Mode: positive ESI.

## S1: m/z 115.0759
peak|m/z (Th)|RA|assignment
1|55.0189|2|
2|55.0552|16|C4H7+
3|57.0345|3|
4|59.0501|6|C3H7O+
5|67.0552|3|
6|69.0344|4|C4H5O+
7|69.0707|100|C5H9+
8|70.0660|8|
9|73.0656|17|C4H9O+
10|75.0269|3|
11|78.9978|9|
12|79.0550|5|C6H7+
13|87.0447|3|
14|93.0373|3|
15|97.0082|23|
16|97.0291|4|
17|97.0654|39|C6H9O+
18|115.0760|12|C6H11O2+ (precursor)
Assignment: C6H11O2+; most likely C6H10O2 as [M+H]+. No structure assigned. Observed at 520 s.

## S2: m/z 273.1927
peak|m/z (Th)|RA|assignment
1|70.0660|39|C4H8N+
2|72.0817|16|C4H10N+
3|84.0452|9|C4H6NO+
4|84.0816|75|C5H10N+
5|86.0972|21|C5H12N+
6|110.0719|25|C5H8N3+
7|116.0712|18|C5H10NO2+
8|130.0868|16|C6H12NO2+
9|142.0981|7|C6H12N3O+
10|151.0757|12|C9H11O2+
11|156.0771|12|C6H10N3O2+
12|160.1085|61|C6H14N3O2+
13|179.0707|12|
14|197.0816|9|
15|213.1605|11|C11H21N2O2+
16|214.1444|47|C11H20NO3+
17|255.1132|13|
18|273.1931|100|C12H25N4O3+ (precursor)
Assignment: C12H25N4O3+; most likely C12H24N4O3 as [M+H]+. No structure assigned. Likely class: Carboxylic acids and derivatives. Observed at 520 s.

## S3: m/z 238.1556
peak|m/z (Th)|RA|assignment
1|58.0661|100|C3H8N+
2|70.0660|25|C4H8N+
3|72.0816|62|C4H10N+
4|84.0815|77|C5H10N+
5|86.0971|15|C5H12N+
6|89.0604|11|
7|101.1079|63|C5H13N2+
8|110.0718|18|C5H8N3+
9|114.0668|9|C4H8N3O+
10|116.0710|9|C5H10NO2+
11|130.0867|15|C6H12NO2+
12|132.0812|16|C9H10N+
13|148.1124|8|C10H14N+
14|150.0553|37|C8H8NO2+
15|175.1197|8|
16|176.0710|47|
17|221.1286|18|C12H17N2O2+
18|238.1582|13|C12H20N3O2+ (precursor)
Assignment: The ion is C12H20N3O2+. Observed at 521 s.

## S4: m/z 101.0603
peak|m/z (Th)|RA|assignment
1|55.0189|2|
2|55.0552|100|C4H7+
3|58.0661|2|
4|59.0501|35|C3H7O+
5|60.9874|4|
6|78.9978|9|
7|83.0498|98|C5H7O+
8|97.0082|17|
9|101.0603|36|C5H9O2+ (precursor)
Assignment: C5H9O2+; most likely C5H8O2 as [M+H]+. No structure assigned. Observed at 528 s.
Candidates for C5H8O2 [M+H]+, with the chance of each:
  22% 5-valerolactone, O=C1CCCCO1
  3% 3,3-Dimethylacrylic acid, CC(C)=CC(=O)O
  75% something else

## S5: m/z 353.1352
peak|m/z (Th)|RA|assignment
1|70.0660|17|C4H8N+
2|72.0816|6|C4H10N+
3|84.0815|25|C5H10N+
4|86.0972|7|C5H12N+
5|110.0718|7|
6|116.0711|8|C5H10NO2+
7|130.0867|9|C6H12NO2+
8|243.1134|9|C14H15N2O2+
9|257.0927|7|C14H13N2O3+
10|271.1082|100|C15H15N2O3+
11|273.1237|6|C15H17N2O3+
12|289.1188|6|C15H17N2O4+
13|290.1028|15|C15H16NO5+
14|299.1034|27|C16H15N2O4+
15|306.0979|16|C15H16NO6+
16|307.1299|7|C15H19N2O5+
17|317.1140|21|C16H17N2O5+
18|335.1248|8|C16H19N2O6+
Assignment: The ion is C16H21N2O7+. Observed at 530 s.

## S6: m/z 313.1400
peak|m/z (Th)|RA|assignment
1|70.0660|14|C4H8N+
2|72.0817|6|C4H10N+
3|84.0815|81|C5H10N+
4|86.0971|10|C5H12N+
5|88.0400|6|C3H6NO2+
6|110.0718|10|
7|116.0711|10|C5H10NO2+
8|130.0867|6|C6H12NO2+
9|134.0968|12|C9H12N+
10|149.0060|6|
11|156.0772|5|
12|197.1291|8|C10H17N2O2+
13|204.1026|23|C12H14NO2+
14|209.0273|33|
15|222.1130|18|C12H16NO3+
16|249.1239|41|C13H17N2O3+
17|267.1346|100|C13H19N2O4+
18|313.1407|24|C14H21N2O6+ (precursor)
Assignment: Tentative composition C14H21N2O6+. Observed at 532 s.
Candidates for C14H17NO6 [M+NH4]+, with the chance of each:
  12% 2-[[(1R)-1-carboxy-2-phenylethyl]amino]pentanedioic acid, O=C(O)CCC(NC(Cc1ccccc1)C(=O)O)C(=O)O
  88% something else

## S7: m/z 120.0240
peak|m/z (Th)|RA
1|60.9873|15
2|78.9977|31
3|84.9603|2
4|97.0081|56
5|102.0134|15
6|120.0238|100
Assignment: Unassigned. Observed at 537 s.

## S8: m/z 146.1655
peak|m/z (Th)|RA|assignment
1|58.0660|6|C3H8N+
2|71.0738|4|
3|72.0815|100|C4H10N+ (*CCCCN)
4|75.0924|8|C3H11N2+
5|84.0814|38|
6|98.0970|2|
7|112.1125|29|
8|118.0656|2|
9|129.1390|17|C7H17N2+
10|130.0866|14|
11|146.1654|16|C7H20N3+ (precursor)
Assignment: C7H19N3, seen as [M+H]+. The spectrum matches spermidine, C(N)CCNCCCCN (MSI level 2). Observed at 538 s.

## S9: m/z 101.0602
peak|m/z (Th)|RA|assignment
1|55.0188|2|
2|55.0552|97|C4H7+
3|57.0582|3|
4|58.0660|2|
5|59.0501|33|C3H7O+
6|60.9874|3|
7|71.0738|6|
8|72.0815|2|
9|78.9978|6|
10|83.0498|100|C5H7O+
11|84.0814|6|
12|97.0083|13|
13|101.0603|36|C5H9O2+ (precursor)
Assignment: C5H9O2+; most likely C5H8O2 as [M+H]+. No structure assigned. Observed at 544 s.
Candidates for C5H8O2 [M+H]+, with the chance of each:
  23% 5-valerolactone, O=C1CCCCO1
  9% pent-2-enoic acid, CCC=CC(=O)O
  5% 4-ethyloxetan-2-one, CCC1CC(=O)O1
  63% something else

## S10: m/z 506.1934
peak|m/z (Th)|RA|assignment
1|70.0658|3|
2|119.0731|22|C8H9N+•
3|136.0757|25|C8H10NO+
4|146.0601|5|C9H8NO+
5|176.0708|4|C10H10NO2+
6|252.1020|9|C16H14NO2+
7|254.1175|22|
8|269.1284|59|
9|280.0970|4|
10|298.1074|23|C17H16NO4+
11|315.1337|100|C14H21NO7+•
12|316.1371|4|
13|415.1656|4|
14|432.1923|4|C25H26N3O4+
15|433.1761|9|C25H25N2O5+
16|443.1604|4|
17|461.1713|6|C26H25N2O6+
18|478.1978|6|C26H28N3O6+
Assignment: C27H28N3O7+; most likely C27H27N3O7 as [M+H]+. No structure assigned. Observed at 549 s.
Candidates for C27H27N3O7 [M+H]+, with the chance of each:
  14% NC1Cc2ccc(O)c(c2)Oc2ccc(cc2)CC(C(=O)O)NC(=O)C(Cc2ccc(O)cc2)NC1=O (in silico)
  3% NC1Cc2ccc(cc2)Oc2cc(ccc2O)CC(C(=O)O)N=C(O)C(Cc2ccc(O)cc2)N=C1O (in silico)
  83% something else

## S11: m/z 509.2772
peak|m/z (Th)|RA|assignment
1|70.0660|22|C4H8N+
2|72.0816|12|C4H10N+
3|84.0815|22|C5H10N+
4|86.0971|12|C5H12N+
5|110.0718|11|C5H8N3+
6|112.1126|48|C7H14N+
7|116.0711|13|C5H10NO2+
8|120.0818|5|C8H10N+
9|129.1390|100|C7H17N2+
10|130.0865|5|C6H12NO2+
11|136.0761|11|C8H10NO+
12|155.1182|7|C8H15N2O+
13|156.0770|5|C6H10N3O2+
14|317.1404|7|
15|364.1186|43|C21H18NO5+
16|435.1928|41|C25H27N2O5+
17|492.2508|20|C28H34N3O5+
18|509.2776|63|C28H37N4O5+ (precursor)
Assignment: C28H37N4O5+; most likely C28H36N4O5 as [M+H]+. No structure assigned. Observed at 550 s.

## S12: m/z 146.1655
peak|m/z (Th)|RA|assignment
1|58.0660|5|C3H8N+
2|72.0815|100|C4H10N+ (*CCCCN)
3|75.0924|8|C3H11N2+
4|84.0814|7|
5|112.1125|29|
6|129.1389|18|C7H17N2+
7|146.1654|17|C7H20N3+ (precursor)
Assignment: spermidine, C7H19N3, [M+H]+, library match (level 2). SMILES C(N)CCCNCCCN. Observed at 554 s.

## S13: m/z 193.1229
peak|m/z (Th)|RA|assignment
1|69.0708|2|
2|70.0660|4|
3|72.0816|4|
4|79.0550|2|
5|84.0815|6|
6|91.0549|13|C7H7+
7|93.0706|2|
8|105.0704|10|C8H9+
9|119.0860|3|
10|131.0859|8|C10H11+
11|133.1015|100|C10H13+
12|140.0604|8|
13|147.1171|7|C11H15+
14|161.0660|4|
15|175.1119|8|C12H15O+
16|193.1228|16|C12H17O2+ (precursor)
Assignment: The ion is C12H17O2+. Observed at 554 s.
Candidates, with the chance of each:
  25% Jasmonic acid, CCC=CCC1C(=O)CCC1CC(=O)O as [M+H-H2O]+
  8% 3a,4,5,5a,6,7,8,9b-octahydro-3H-benzo[g][1]benzofuran-2-one, O=C1CC2CCC3CCCC=C3C2O1 as [M+H]+
  67% something else

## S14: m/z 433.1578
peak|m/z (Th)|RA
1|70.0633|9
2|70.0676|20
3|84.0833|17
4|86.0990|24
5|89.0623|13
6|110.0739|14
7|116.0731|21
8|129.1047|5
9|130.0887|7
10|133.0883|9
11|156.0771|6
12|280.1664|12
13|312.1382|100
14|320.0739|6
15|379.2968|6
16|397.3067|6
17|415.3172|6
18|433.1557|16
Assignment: Unassigned. Observed at 556 s.

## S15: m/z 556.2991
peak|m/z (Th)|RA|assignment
1|70.0659|35|C4H8N+
2|72.0816|28|C4H10N+
3|74.0608|9|C3H8NO+
4|84.0815|3|
5|86.0971|4|
6|110.0719|3|
7|116.0711|18|C5H10NO2+
8|173.1291|2|
9|209.0927|17|C10H13N2O3+
10|213.1238|100|C10H17N2O3+
11|227.1030|22|C10H15N2O4+
12|245.1139|2|
13|280.1666|2|
14|326.1722|2|
Assignment: The ion is C25H42N5O9+. Likely class: Polypeptides. Observed at 559 s.

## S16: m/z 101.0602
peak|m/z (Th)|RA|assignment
1|55.0189|2|
2|55.0552|100|C4H7+
3|59.0501|35|C3H7O+
4|59.0615|5|
5|71.0738|2|
6|83.0499|100|C5H7O+
7|97.0082|3|
8|101.0603|40|C5H9O2+ (precursor)
Assignment: C5H9O2+; most likely C5H8O2 as [M+H]+. No structure assigned. Observed at 560 s.
Candidates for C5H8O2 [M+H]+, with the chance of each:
  47% 5-valerolactone, O=C1CCCCO1
  9% pent-2-enoic acid, CCC=CC(=O)O
  5% 4-ethyloxetan-2-one, CCC1CC(=O)O1
  39% something else

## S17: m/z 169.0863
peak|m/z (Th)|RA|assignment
1|58.0661|9|
2|72.0817|13|
3|79.0551|14|C6H7+
4|81.0707|44|C6H9+
5|84.0815|11|
6|86.0357|26|
7|93.0706|14|C7H9+
8|95.0863|15|C7H11+
9|105.0705|10|C8H9+
10|107.0862|52|C8H11+
11|109.0654|100|C7H9O+
12|109.1016|13|
13|111.0447|16|C6H7O2+
14|123.0810|43|C8H11O+
15|123.1173|20|
16|141.0550|12|C7H9O3+
17|151.1123|12|
18|169.0872|13|C9H13O3+ (precursor)
Assignment: Formula C9H12O3 ([M+H]+), rings plus double bonds: 4. No structure assigned. Observed at 561 s.

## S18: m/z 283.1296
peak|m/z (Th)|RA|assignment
1|70.0660|10|C4H8N+
2|72.0816|6|C4H10N+
3|84.0815|14|C5H10N+
4|86.0972|6|C5H12N+
5|89.0604|100|C4H9O2+
6|110.0719|7|
7|116.0712|4|C5H10NO2+
8|120.0813|5|C8H10N+
9|133.0863|41|C6H13O3+
10|134.0969|8|C9H12N+
11|175.1232|6|C11H15N2+
12|176.1077|6|C11H14NO+
13|177.1129|5|
14|197.1294|5|C10H17N2O2+
15|211.1449|6|C11H19N2O2+
16|219.1138|5|C12H15N2O2+
17|237.1237|9|C12H17N2O3+
18|283.1296|45|C13H19N2O5+ (precursor)
Assignment: C13H19N2O5+; most likely C13H18N2O5 as [M+H]+. No structure assigned. Observed at 561 s.

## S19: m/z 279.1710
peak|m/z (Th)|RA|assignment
1|57.0709|5|
2|70.0660|12|C4H8N+
3|72.0817|10|C4H10N+
4|84.0452|3|C4H6NO+
5|84.0816|21|C5H10N+
6|86.0972|66|C5H12N+
7|110.0719|7|
8|114.0669|3|
9|116.0711|7|C5H10NO2+
10|120.0813|100|C8H10N+
11|130.0867|5|C6H12NO2+
12|132.1024|6|C6H14NO2+
13|149.0238|40|C8H5O3+
14|156.0775|3|
15|166.0868|6|C9H12NO2+
16|191.0707|3|
17|233.0674|3|
18|279.1714|5|C15H23N2O3+ (precursor)
Assignment: C15H22N2O3, [M+H]+: H-Leu-Phe-OH or an isomer (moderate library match). CC(C)CC(N)C(=O)NC(Cc1ccccc1)C(=O)O. Observed at 561 s.

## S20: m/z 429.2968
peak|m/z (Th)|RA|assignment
1|70.0660|95|C4H8N+
2|72.0816|100|C4H10N+
3|84.0815|55|C5H10N+
4|86.0971|52|C5H12N+
5|110.0718|32|
6|116.0711|42|C5H10NO2+
7|120.0813|14|C8H10N+
8|126.0553|13|C6H8NO2+
9|129.1026|23|C6H13N2O+
10|130.0867|24|C6H12NO2+
11|137.0601|18|C8H9O2+
12|286.1812|14|
13|311.1975|14|C16H27N2O4+
14|340.2279|68|C22H30NO2+
15|357.2546|42|C22H33N2O2+
16|358.2368|13|
17|375.2648|31|C22H35N2O3+
18|393.2763|18|C22H37N2O4+
Assignment: C22H41N2O6+; most likely C22H40N2O6 as [M+H]+. No structure assigned. Observed at 562 s.

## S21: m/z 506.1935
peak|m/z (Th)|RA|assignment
1|70.0660|7|C4H8N+
2|84.0815|4|C5H10N+
3|86.0971|5|C5H12N+
4|119.0734|18|C8H9N+•
5|136.0760|21|C8H10NO+
6|146.0604|4|C9H8NO+
7|150.0554|5|C8H8NO2+
8|252.1024|8|C16H14NO2+
9|254.1181|20|C16H16NO2+
10|269.1290|56|C16H17N2O2+
11|298.1081|21|C17H16NO4+
12|315.1344|100|C17H19N2O4+
13|415.1661|4|
14|432.1930|5|C25H26N3O4+
15|433.1771|9|C25H25N2O5+
16|443.1614|4|
17|461.1722|7|C26H25N2O6+
18|478.1988|7|C26H28N3O6+
Assignment: C27H28N3O7+; most likely C27H27N3O7 as [M+H]+. No structure assigned. Observed at 565 s.
Candidates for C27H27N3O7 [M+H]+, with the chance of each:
  14% NC1Cc2ccc(O)c(c2)Oc2ccc(cc2)CC(C(=O)O)NC(=O)C(Cc2ccc(O)cc2)NC1=O (in silico)
  3% NC1Cc2ccc(cc2)Oc2cc(ccc2O)CC(C(=O)O)N=C(O)C(Cc2ccc(O)cc2)N=C1O (in silico)
  83% something else

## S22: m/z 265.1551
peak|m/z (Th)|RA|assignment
1|55.0552|6|C4H7+
2|70.0660|18|C4H8N+
3|72.0816|100|C4H10N+
4|84.0815|23|C5H10N+
5|86.0971|12|C5H12N+
6|110.0718|8|
7|114.0667|5|
8|115.0759|6|C6H11O2+
9|116.0712|5|C5H10NO2+
10|120.0812|15|C8H10N+
11|122.0717|12|
12|130.0867|4|C6H12NO2+
13|151.0505|9|C7H7N2O2+
14|156.0771|4|
15|166.0866|17|C9H12NO2+
16|169.0613|6|C7H9N2O3+
17|220.1087|40|
18|248.1034|6|
Assignment: C14H21N2O3+; most likely C14H20N2O3 as [M+H]+. No structure assigned. Likely class: Carboxylic acids and derivatives. Observed at 566 s.
Candidates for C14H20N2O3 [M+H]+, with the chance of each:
  21% Valylphenylalanine, CC(C)C(N)C(=O)NC(Cc1ccccc1)C(=O)O
  79% something else

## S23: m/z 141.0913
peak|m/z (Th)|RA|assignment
1|55.0552|9|C4H7+
2|56.9432|7|
3|57.0345|11|C3H5O+
4|57.0709|11|C4H9+
5|67.0552|33|C5H7+
6|71.0500|14|C4H7O+
7|79.0550|12|C6H7+
8|81.0707|69|C6H9+
9|84.0816|9|
10|95.0499|21|C6H7O+
11|95.0862|100|C7H11+
12|97.0654|14|C6H9O+
13|99.0448|9|C5H7O2+
14|99.0811|28|C6H11O+
15|113.9642|24|
16|123.0810|34|C8H11O+
17|123.1173|13|
18|141.0914|24|C8H13O2+ (precursor)
Assignment: C8H13O2+; most likely C8H12O2 as [M+H]+. No structure assigned. Observed at 566 s.

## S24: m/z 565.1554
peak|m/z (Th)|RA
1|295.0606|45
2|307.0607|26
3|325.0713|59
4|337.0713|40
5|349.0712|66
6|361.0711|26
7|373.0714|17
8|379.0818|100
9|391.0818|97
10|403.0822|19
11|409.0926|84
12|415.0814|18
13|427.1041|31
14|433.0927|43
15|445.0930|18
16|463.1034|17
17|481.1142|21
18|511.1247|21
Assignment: No annotation. Observed at 574 s.

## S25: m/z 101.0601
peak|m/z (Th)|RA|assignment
1|53.0396|2|
2|55.0189|3|
3|55.0552|100|C4H7+
4|59.0501|33|C3H7O+
5|59.0614|5|
6|71.0738|2|
7|73.0657|2|
8|83.0499|99|C5H7O+
9|101.0603|38|C5H9O2+ (precursor)
Assignment: C5H9O2+; most likely C5H8O2 as [M+H]+. No structure assigned. Observed at 576 s.
Candidates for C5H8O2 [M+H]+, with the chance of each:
  47% 5-valerolactone, O=C1CCCCO1
  9% pent-2-enoic acid, CCC=CC(=O)O
  5% 4-ethyloxetan-2-one, CCC1CC(=O)O1
  39% something else

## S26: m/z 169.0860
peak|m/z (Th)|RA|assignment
1|79.0550|7|C6H7+
2|81.0706|42|C6H9+
3|86.0357|3|
4|93.0705|5|C7H9+
5|95.0862|7|C7H11+
6|107.0861|19|C8H11+
7|109.0653|100|C7H9O+
8|109.1018|6|
9|111.0446|16|C6H7O2+
10|123.0809|39|C8H11O+
11|123.1173|7|
12|127.0758|6|C7H11O2+
13|133.1016|3|
14|141.0553|4|
15|141.0914|5|C8H13O2+
16|151.0757|6|C9H11O2+
17|151.1122|5|
18|169.0873|10|C9H13O3+ (precursor)
Assignment: The ion is C9H13O3+. Possibly formed in the source. Observed at 577 s.

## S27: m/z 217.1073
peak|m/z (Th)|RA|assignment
1|69.0707|14|C5H9+
2|84.0815|14|
3|89.0604|19|C4H9O2+
4|93.0705|16|C7H9+
5|97.0655|9|C6H9O+
6|101.0603|11|C5H9O2+
7|107.0861|9|C8H11+
8|111.0446|61|C6H7O2+
9|111.1174|15|C8H15+
10|129.0550|13|C6H9O3+
11|135.0808|28|C9H11O+
12|153.0914|21|C9H13O2+
13|155.0706|81|C8H11O3+
14|163.0757|23|C10H11O2+
15|173.0813|100|C8H13O4+
16|181.0869|12|C10H13O3+
17|199.0971|22|C10H15O4+
18|217.1076|75|C10H17O5+ (precursor)
Assignment: Precursor ion composition C10H17O5+; no structure assigned. Observed at 578 s.

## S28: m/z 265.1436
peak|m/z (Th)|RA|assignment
1|93.0705|38|C7H9+
2|95.0497|54|C6H7O+
3|105.0704|49|C8H9+
4|109.0653|39|C7H9O+
5|119.0859|74|C9H11+
6|135.0807|76|C9H11O+
7|145.1015|45|C11H13+
8|147.0807|51|C10H11O+
9|159.0807|52|C11H11O+
10|159.1171|69|C12H15+
11|161.0963|55|C11H13O+
12|165.0913|52|C10H13O2+
13|173.1328|57|C13H17+
14|175.0757|100|C11H11O2+
15|175.1118|50|C12H15O+
16|187.1122|64|C13H15O+
17|201.1278|62|C14H17O+
18|203.1071|39|C13H15O2+
Assignment: The ion is C15H21O4+. Observed at 580 s.

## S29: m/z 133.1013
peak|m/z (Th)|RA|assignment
1|55.0552|4|C4H7+
2|73.0656|4|
3|79.0549|2|
4|91.0549|51|C7H7+
5|105.0704|79|C8H9+
6|106.0738|2|
7|131.0860|5|
8|133.1015|100|C10H13+ (precursor)
Assignment: The ion is C10H13+. Observed at 580 s.

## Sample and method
Organism: Mus musculus
Acquired on: Q-Exactive
Preparation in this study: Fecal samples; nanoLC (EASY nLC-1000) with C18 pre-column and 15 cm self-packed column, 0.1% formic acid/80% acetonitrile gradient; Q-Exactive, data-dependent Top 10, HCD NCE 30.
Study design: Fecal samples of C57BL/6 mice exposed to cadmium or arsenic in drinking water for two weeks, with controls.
Strain: C57BL/6
Medium: drinking water
Method: nanoLC Q-Exactive positive DDA
Time: 2 weeks exposure
Material: feces
Project: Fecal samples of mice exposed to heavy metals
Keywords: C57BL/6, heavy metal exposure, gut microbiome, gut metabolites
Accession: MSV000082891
